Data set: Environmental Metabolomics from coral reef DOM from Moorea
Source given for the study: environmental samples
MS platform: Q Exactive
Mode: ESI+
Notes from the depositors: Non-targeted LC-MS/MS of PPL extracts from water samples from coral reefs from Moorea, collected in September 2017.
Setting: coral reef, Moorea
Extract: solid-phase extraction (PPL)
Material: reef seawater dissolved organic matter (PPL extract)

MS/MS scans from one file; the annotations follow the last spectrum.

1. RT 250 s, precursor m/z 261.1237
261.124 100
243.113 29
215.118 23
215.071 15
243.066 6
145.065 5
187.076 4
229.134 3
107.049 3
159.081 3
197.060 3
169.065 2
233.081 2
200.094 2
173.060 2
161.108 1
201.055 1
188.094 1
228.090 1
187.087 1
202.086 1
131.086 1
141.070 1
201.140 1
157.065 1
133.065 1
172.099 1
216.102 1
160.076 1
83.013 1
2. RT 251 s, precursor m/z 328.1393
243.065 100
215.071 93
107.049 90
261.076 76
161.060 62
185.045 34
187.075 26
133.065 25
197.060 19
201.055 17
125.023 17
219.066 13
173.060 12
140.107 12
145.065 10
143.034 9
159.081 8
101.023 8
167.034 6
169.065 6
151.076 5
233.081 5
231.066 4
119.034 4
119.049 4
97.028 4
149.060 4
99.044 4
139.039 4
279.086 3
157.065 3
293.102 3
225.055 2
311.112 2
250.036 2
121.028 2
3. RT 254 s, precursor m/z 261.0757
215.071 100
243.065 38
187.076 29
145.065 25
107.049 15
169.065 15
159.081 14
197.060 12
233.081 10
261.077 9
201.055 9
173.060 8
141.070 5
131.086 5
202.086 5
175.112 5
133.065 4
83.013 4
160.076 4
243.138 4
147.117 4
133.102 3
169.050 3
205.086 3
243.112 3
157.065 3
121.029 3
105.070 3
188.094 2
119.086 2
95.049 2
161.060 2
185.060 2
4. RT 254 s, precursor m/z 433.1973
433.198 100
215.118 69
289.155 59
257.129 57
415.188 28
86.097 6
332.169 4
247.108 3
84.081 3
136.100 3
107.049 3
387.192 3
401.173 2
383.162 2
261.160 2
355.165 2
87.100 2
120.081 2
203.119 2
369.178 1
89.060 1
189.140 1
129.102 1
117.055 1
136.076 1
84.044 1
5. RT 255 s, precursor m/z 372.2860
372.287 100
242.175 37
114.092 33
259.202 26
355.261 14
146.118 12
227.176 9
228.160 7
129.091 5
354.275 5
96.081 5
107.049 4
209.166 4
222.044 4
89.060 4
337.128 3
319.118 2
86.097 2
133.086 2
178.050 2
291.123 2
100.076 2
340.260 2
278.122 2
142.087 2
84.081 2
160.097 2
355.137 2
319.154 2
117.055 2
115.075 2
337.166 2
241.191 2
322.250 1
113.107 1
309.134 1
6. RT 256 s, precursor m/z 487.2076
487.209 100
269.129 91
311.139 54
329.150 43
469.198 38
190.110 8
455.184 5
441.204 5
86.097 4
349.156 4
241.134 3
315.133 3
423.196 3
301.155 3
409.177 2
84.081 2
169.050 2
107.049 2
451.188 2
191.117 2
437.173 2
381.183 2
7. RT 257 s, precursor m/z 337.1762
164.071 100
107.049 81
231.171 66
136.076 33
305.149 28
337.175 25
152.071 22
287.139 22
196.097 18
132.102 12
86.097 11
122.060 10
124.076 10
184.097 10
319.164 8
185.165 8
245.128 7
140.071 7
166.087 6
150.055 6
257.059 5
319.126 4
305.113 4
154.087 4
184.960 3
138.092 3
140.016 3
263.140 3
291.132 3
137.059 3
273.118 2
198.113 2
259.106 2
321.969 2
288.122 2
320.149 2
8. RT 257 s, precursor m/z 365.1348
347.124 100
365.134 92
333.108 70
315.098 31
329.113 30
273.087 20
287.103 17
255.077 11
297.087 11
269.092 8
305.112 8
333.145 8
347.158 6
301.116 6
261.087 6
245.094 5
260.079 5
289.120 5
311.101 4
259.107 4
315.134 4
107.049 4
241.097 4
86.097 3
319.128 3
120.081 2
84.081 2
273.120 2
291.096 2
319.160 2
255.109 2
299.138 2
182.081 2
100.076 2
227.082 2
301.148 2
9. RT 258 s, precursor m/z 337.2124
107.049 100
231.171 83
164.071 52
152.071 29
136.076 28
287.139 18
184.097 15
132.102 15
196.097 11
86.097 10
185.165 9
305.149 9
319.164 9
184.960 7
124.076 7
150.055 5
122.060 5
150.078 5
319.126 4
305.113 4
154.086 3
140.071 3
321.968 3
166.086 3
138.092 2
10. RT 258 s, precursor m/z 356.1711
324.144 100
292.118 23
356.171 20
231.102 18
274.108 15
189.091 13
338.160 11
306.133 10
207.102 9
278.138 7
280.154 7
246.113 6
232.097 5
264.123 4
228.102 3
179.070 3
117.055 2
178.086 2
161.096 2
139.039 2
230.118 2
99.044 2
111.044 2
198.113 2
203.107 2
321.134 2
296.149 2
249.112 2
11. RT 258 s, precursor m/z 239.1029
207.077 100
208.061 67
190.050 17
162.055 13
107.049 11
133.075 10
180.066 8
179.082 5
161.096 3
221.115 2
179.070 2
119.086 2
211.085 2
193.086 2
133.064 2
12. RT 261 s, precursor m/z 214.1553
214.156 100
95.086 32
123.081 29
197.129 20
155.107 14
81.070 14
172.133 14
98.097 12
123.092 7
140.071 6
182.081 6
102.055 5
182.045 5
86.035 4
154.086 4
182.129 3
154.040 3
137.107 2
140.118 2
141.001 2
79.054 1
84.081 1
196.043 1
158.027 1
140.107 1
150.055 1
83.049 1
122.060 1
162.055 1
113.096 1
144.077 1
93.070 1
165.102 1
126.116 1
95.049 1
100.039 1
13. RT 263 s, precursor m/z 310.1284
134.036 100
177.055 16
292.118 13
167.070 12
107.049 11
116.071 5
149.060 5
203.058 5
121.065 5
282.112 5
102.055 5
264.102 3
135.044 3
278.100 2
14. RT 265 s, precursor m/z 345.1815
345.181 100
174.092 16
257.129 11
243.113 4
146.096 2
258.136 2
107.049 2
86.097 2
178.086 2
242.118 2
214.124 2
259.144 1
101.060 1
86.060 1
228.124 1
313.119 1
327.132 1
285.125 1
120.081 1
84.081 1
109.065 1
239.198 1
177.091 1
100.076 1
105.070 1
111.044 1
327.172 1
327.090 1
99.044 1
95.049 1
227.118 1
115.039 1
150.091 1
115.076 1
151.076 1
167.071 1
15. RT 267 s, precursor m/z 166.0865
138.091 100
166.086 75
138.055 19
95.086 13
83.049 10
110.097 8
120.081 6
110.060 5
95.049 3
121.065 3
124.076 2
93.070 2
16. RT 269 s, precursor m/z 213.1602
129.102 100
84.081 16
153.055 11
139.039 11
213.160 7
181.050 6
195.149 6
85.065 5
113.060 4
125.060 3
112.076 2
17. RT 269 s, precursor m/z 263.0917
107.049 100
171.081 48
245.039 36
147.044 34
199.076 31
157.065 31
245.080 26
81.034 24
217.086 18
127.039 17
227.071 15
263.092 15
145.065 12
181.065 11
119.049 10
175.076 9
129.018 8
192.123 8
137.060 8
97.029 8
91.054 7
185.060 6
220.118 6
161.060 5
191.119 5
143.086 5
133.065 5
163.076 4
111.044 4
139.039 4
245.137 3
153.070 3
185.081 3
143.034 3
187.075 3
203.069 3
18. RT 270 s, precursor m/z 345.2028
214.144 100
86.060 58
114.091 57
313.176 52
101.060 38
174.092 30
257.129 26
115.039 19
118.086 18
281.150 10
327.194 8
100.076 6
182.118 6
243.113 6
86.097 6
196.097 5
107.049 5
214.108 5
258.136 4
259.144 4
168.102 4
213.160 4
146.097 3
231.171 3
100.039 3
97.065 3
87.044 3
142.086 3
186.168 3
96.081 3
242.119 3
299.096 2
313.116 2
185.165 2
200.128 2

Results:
1 (261.1237): Likely formula C14H16N2O3 ([M+H]+, ion C14H17N2O3+).
Peaks: 107.049 C7H7O+; 145.065 C10H9O+; 159.081 C11H11O+; 161.108 C10H13N2+; 169.065 C12H9O+ (loss of C2H8N2O2); 173.060 C11H9O2+ (loss of C3H8N2O); 187.076 C12H11O2+ (loss of C2H6N2O); 197.060 C13H9O2+ (loss of CH8N2O); 201.055 C12H9O3+ (loss of C2H8N2); 215.071 C13H11O3+ (loss of CH6N2); 215.118 C13H15N2O+ (loss of CH2O2); 243.113 C14H15N2O2+ (loss of H2O); 261.124 precursor
2 (328.1393): The ion is C15H22NO7+.
Peaks: 97.028 C5H5O2+; 99.044 C5H7O2+; 101.023 C4H5O3+; 107.049 C7H7O+; 119.034 C4H7O4+; 119.049 C8H7O+; 125.023 C6H5O3+; 133.065 C9H9O+; 143.034 C6H7O4+; 145.065 C10H9O+; 149.060 C9H9O2+; 151.076 C9H11O2+; 159.081 C11H11O+; 161.060 C10H9O2+; 167.034 C8H7O4+; 169.065 C12H9O+; 173.060 C11H9O2+; 185.045 C8H9O5+; 187.075 C12H11O2+; 197.060 C13H9O2+; 201.055 C12H9O3+; 215.071 C13H11O3+; 219.066 C12H11O4+; 231.066 C13H11O4+ (loss of C2H11NO3); 233.081 C13H13O4+ (loss of C2H9NO3); 243.065 C14H11O4+ (loss of CH11NO3); 261.076 C14H13O5+ (loss of CH9NO2)
3 (261.0757): The ion is C14H13O5+. Co-elutes with 2, which gives this ion as a fragment: possibly formed in the source.
Peaks: 107.049 C7H7O+; 131.086 C10H11+; 141.070 C11H9+; 145.065 C10H9O+; 159.081 C11H11O+; 169.065 C12H9O+ (loss of C2H4O4); 173.060 C11H9O2+ (loss of C3H4O3); 187.076 C12H11O2+ (loss of C2H2O3); 197.060 C13H9O2+ (loss of CH2O2 + H2O); 201.055 C12H9O3+ (loss of C2H4O2); 215.071 C13H11O3+ (loss of CH2O2); 233.081 C13H13O4+ (loss of CO); 243.065 C14H11O4+ (loss of H2O); 261.077 precursor
4 (433.1973): Tentative composition C22H29N2O7+.
Peaks: 84.081 C5H10N+; 86.097 C5H12N+; 107.049 C7H7O+; 215.118 C13H15N2O+; 247.108 C13H15N2O3+; 257.129 C15H17N2O2+; 289.155 C16H21N2O3+; 387.192 C21H27N2O5+ (loss of CH2O2); 415.188 C22H27N2O6+ (loss of H2O); 433.198 precursor
5 (372.2860): Likely formula C19H37N3O4 ([M+H]+, ion C19H38N3O4+). Likely class: Fatty Acyls.
Peaks: 84.081 C5H10N+; 86.097 C5H12N+; 96.081 C6H10N+; 100.076 C5H10NO+; 107.049 C7H7O+; 114.092 C6H12NO+; 115.075 C6H11O2+; 117.055 C5H9O3+; 129.091 C7H13O2+; 142.087 C7H12NO2+; 146.118 C7H16NO2+; 160.097 C7H14NO3+; 178.050 C9H8NO3+; 209.166 C12H21N2O+; 227.176 C12H23N2O2+; 228.160 C12H22NO3+; 241.191 C13H25N2O2+; 242.175 C13H24NO3+; 259.202 C13H27N2O3+; 340.260 C18H34N3O3+ (loss of CH4O); 354.275 C19H36N3O3+ (loss of H2O); 355.261 C19H35N2O4+ (loss of NH3); 372.287 precursor
Structure candidates for C19H37N3O4 [M+H]+, most likely first: COC(=O)CCCCCNC(=O)CCCCCNC(=O)CCCCCN (in silico), p=17%; other, p=83%
6 (487.2076): Likely formula C25H30N2O8 ([M+H]+, ion C25H31N2O8+).
Peaks: 86.097 C5H12N+; 269.129 C16H17N2O2+; 311.139 C18H19N2O3+; 329.150 C18H21N2O4+; 349.156 C21H21N2O3+; 441.204 C24H29N2O6+ (loss of CH2O2); 469.198 C25H29N2O7+ (loss of H2O); 487.209 precursor
7 (337.1762): Tentative composition C17H25N2O5+.
Peaks: 86.097 C5H12N+; 107.049 C7H7O+; 122.060 C7H8NO+; 124.076 C7H10NO+; 132.102 C6H14NO2+; 136.076 C8H10NO+; 140.071 C7H10NO2+; 150.055 C8H8NO2+; 152.071 C8H10NO2+; 164.071 C9H10NO2+; 166.087 C9H12NO2+; 184.097 C9H14NO3+; 185.165 C10H21N2O+; 196.097 C10H14NO3+; 245.128 C14H17N2O2+ (loss of C3H8O3); 287.139 C16H19N2O3+ (loss of CH6O2); 305.149 C16H21N2O4+ (loss of CH4O); 337.175 precursor
8 (365.1348): Likely formula C17H20N2O7 ([M+H]+, ion C17H21N2O7+).
Peaks: 255.077 C14H11N2O3+; 261.087 C13H13N2O4+; 269.092 C15H13N2O3+ (loss of C2H8O4); 273.087 C14H13N2O4+ (loss of C3H8O3); 287.103 C15H15N2O4+ (loss of C2H6O3); 289.120 C15H17N2O4+ (loss of C2H4O3); 297.087 C16H13N2O4+ (loss of CH8O3); 305.112 C15H17N2O5+ (loss of C2H4O2); 315.098 C16H15N2O5+ (loss of CH6O2); 329.113 C17H17N2O5+ (loss of 2 H2O); 333.108 C16H17N2O6+ (loss of CH4O); 347.124 C17H19N2O6+ (loss of H2O); 365.134 precursor
9 (337.2124): Likely formula C18H28N2O4 ([M+H]+, ion C18H29N2O4+).
Peaks: 86.097 C5H12N+; 107.049 C7H7O+; 122.060 C7H8NO+; 124.076 C7H10NO+; 132.102 C6H14NO2+; 136.076 C8H10NO+; 150.055 C8H8NO2+; 152.071 C8H10NO2+; 164.071 C9H10NO2+; 184.097 C9H14NO3+; 185.165 C10H21N2O+; 196.097 C10H14NO3+; 231.171 C11H23N2O3+
10 (356.1711): The ion is C17H26NO7+.
Peaks: 189.091 C12H13O2+; 207.102 C12H15O3+; 231.102 C14H15O3+; 246.113 C14H16NO3+; 274.108 C15H16NO4+ (loss of C2H10O3); 278.138 C15H20NO4+ (loss of C2H6O3); 280.154 C15H22NO4+ (loss of C2H4O3); 292.118 C15H18NO5+ (loss of C2H8O2); 306.133 C16H20NO5+ (loss of CH6O2); 324.144 C16H22NO6+ (loss of CH4O); 338.160 C17H24NO6+ (loss of H2O); 356.171 precursor
11 (239.1029): The ion is C11H15N2O4+.
Peaks: 107.049 C7H7O+; 133.075 C8H9N2+; 162.055 C9H8NO2+ (loss of C2H7NO2); 179.082 C9H11N2O2+ (loss of C2H4O2); 180.066 C9H10NO3+ (loss of C2H5NO); 190.050 C10H8NO3+ (loss of CH7NO); 207.077 C10H11N2O3+ (loss of CH4O); 208.061 C10H10NO4+ (loss of CH5N)
12 (214.1553): Likely formula C10H19N3O2 ([M+H]+, ion C10H20N3O2+).
Peaks: 79.054 C6H7+; 81.070 C6H9+; 95.086 C7H11+; 98.097 C6H12N+; 102.055 C4H8NO2+; 123.081 C8H11O+ (loss of C2H9N3O); 123.092 C7H11N2+ (loss of C3H9NO2); 137.107 C8H13N2+ (loss of C2H7NO2); 140.071 C7H10NO2+ (loss of C3H10N2); 140.118 C7H14N3+ (loss of C3H6O2); 154.086 C8H12NO2+ (loss of C2H8N2); 155.107 C9H15O2+ (loss of CH5N3); 172.133 C9H18NO2+ (loss of CH2N2); 182.129 C9H16N3O+ (loss of CH4O); 197.129 C10H17N2O2+ (loss of NH3); 214.156 precursor
13 (310.1284): Likely formula C15H19NO6 ([M+H]+, ion C15H20NO6+).
Peaks: 102.055 C4H8NO2+; 107.049 C7H7O+; 116.071 C5H10NO2+; 121.065 C8H9O+; 134.036 C8H6O2+•; 149.060 C9H9O2+; 167.070 C9H11O3+; 177.055 C10H9O3+; 292.118 C15H18NO5+ (loss of H2O)
14 (345.1815): Likely formula C19H24N2O4 ([M+H]+, ion C19H25N2O4+).
Peaks: 84.081 C5H10N+; 86.060 C4H8NO+; 86.097 C5H12N+; 100.076 C5H10NO+; 101.060 C5H9O2+; 105.070 C8H9+; 107.049 C7H7O+; 109.065 C7H9O+; 111.044 C6H7O2+; 120.081 C8H10N+; 146.096 C10H12N+; 174.092 C11H12NO+; 177.091 C11H13O2+; 178.086 C10H12NO2+; 228.124 C11H18NO4+; 242.118 C15H16NO2+; 243.113 C14H15N2O2+; 257.129 C15H17N2O2+ (loss of C4H8O2); 258.136 C15H18N2O2+•; 259.144 C15H19N2O2+ (loss of C4H6O2); 285.125 C16H17N2O3+ (loss of C3H8O); 345.181 precursor
15 (166.0865): The ion is C9H12NO2+.
Peaks: 83.049 C5H7O+ (loss of C4H5NO); 95.086 C7H11+ (loss of C2HNO2); 110.060 C6H8NO+ (loss of C3H4O); 110.097 C7H12N+ (loss of C2O2); 120.081 C8H10N+ (loss of CH2O2); 138.055 C7H8NO2+ (loss of C2H4); 138.091 C8H12NO+ (loss of CO); 166.086 precursor
16 (213.1602): Likely formula C11H20N2O2 ([M+H]+, ion C11H21N2O2+). Likely class: Carboxylic acids and derivatives.
Peaks: 84.081 C5H10N+; 85.065 C5H9O+; 113.060 C6H9O2+; 129.102 C6H13N2O+ (loss of C5H8O); 195.149 C11H19N2O+ (loss of H2O); 213.160 precursor
17 (263.0917): The ion is C14H15O5+.
Peaks: 81.034 C5H5O+; 91.054 C7H7+; 97.029 C5H5O2+; 107.049 C7H7O+; 111.044 C6H7O2+; 119.049 C8H7O+; 127.039 C6H7O3+; 129.018 C5H5O4+; 133.065 C9H9O+; 137.060 C8H9O2+; 139.039 C7H7O3+; 143.086 C11H11+; 145.065 C10H9O+; 147.044 C9H7O2+; 157.065 C11H9O+; 161.060 C10H9O2+; 163.076 C10H11O2+; 171.081 C12H11O+ (loss of C2H4O4); 175.076 C11H11O2+ (loss of C3H4O3); 181.065 C13H9O+ (loss of CH6O4); 185.060 C12H9O2+ (loss of C2H6O3); 199.076 C13H11O2+ (loss of CH2O2 + H2O); 217.086 C13H13O3+ (loss of CH2O2); 227.071 C14H11O3+ (loss of 2 H2O); 263.092 precursor
18 (345.2028): The ion is C16H29N2O6+. Likely class: Carboxylic acids and derivatives.
Peaks: 86.060 C4H8NO+; 86.097 C5H12N+; 100.076 C5H10NO+; 101.060 C5H9O2+; 107.049 C7H7O+; 114.091 C6H12NO+; 115.039 C5H7O3+; 118.086 C5H12NO2+; 174.092 C11H12NO+; 182.118 C10H16NO2+; 196.097 C10H14NO3+; 214.108 C10H16NO4+; 214.144 C11H20NO3+; 243.113 C14H15N2O2+; 257.129 C15H17N2O2+ (loss of CH12O4); 259.144 C15H19N2O2+ (loss of CH10O4); 281.150 C14H21N2O4+ (loss of C2H8O2); 313.176 C15H25N2O5+ (loss of CH4O)
